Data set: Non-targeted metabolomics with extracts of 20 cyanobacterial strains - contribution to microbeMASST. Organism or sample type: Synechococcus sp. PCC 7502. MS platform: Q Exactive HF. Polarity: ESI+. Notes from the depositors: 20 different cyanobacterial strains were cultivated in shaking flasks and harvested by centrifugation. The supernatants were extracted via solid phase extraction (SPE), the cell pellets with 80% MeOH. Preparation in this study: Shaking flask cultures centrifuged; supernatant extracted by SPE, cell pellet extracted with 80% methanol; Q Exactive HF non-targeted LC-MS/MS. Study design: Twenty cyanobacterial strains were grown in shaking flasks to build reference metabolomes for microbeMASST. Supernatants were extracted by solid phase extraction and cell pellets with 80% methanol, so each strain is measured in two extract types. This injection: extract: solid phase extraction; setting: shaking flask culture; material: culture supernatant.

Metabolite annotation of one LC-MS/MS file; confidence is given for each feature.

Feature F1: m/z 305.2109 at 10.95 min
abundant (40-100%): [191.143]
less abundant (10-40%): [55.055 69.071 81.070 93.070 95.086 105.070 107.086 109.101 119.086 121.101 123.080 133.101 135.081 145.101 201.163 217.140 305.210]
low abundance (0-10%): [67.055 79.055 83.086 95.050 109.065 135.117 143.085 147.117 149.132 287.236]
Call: Composition C19H29O3+; not identified further. Another ion of the same compound would help confirm this.

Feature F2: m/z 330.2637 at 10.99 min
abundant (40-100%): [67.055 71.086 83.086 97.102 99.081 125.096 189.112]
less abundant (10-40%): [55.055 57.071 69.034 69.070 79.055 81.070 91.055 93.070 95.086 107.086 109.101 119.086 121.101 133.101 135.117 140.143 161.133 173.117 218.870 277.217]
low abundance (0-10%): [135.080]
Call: C18H36NO4+; most likely C18H32O4 as [M+NH4]+. No structure assigned. Class: Fatty Acyls.

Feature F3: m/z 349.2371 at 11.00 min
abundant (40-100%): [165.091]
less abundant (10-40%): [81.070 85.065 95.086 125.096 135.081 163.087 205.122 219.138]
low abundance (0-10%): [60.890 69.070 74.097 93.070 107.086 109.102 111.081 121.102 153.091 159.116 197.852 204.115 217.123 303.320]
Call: Composition C21H33O4+; not identified further.
Structure candidates for C21H32O4 [M+H]+, most likely first: 7'-Carboxy-alpha-chromanol, Cc1c(C)c2c(c(C)c1O)CCC(C)(CCCC(C)CCC(=O)O)O2 19%; none of these 81%

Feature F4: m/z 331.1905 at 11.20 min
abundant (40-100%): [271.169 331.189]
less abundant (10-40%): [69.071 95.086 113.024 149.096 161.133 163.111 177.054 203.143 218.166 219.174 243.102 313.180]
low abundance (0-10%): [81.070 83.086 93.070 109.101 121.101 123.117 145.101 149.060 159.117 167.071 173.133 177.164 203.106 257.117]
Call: Composition C20H27O4+; not identified further.

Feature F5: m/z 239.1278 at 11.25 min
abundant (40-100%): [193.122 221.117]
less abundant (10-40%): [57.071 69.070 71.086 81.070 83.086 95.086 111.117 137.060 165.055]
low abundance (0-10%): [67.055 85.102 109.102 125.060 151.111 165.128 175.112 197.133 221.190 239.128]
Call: C13H19O4+; most likely C13H18O4 as [M+H]+. No structure assigned.

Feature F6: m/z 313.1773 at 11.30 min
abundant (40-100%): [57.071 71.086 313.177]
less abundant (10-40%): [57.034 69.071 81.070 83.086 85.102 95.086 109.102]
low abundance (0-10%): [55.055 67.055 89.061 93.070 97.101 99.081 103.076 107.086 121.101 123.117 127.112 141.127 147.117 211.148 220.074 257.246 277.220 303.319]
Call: Composition C18H26NaO3+; not identified further. Another ion of the same compound would help confirm this.

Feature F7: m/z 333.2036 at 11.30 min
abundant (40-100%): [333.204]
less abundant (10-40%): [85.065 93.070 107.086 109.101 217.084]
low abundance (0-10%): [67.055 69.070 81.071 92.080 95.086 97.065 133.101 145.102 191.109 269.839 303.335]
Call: Composition C18H30NaO4+; not identified further. Another ion of the same compound would help confirm this.

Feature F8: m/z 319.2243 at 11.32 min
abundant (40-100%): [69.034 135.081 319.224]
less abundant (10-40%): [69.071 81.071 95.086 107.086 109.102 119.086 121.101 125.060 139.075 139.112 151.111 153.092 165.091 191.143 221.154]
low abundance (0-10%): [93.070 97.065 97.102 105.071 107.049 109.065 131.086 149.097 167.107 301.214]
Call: Composition C18H32NaO3+; not identified further. Another ion of the same compound would help confirm this.
